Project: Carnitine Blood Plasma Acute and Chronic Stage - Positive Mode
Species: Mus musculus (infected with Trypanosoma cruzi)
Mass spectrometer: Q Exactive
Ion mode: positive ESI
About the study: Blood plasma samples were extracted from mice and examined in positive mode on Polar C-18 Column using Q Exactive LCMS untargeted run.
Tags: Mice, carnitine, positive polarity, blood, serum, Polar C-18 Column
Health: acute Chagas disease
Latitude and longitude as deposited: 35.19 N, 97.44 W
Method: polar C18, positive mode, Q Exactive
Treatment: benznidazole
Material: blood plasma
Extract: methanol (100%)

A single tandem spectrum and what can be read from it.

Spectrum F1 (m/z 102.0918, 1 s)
57.071:6[C4H9+ (loss of CH3NO)] 58.066:4 60.045:5[C2H6NO+ (loss of C3H6)] 72.045:11[C3H6NO+ (loss of C2H6)] 74.061:4 84.045:3 85.029:5 87.068:100 102.092:67[C5H12NO+ (precursor)]
What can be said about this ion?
Ion formula C5H12NO+; adduct and structure open. (p = 0.99)
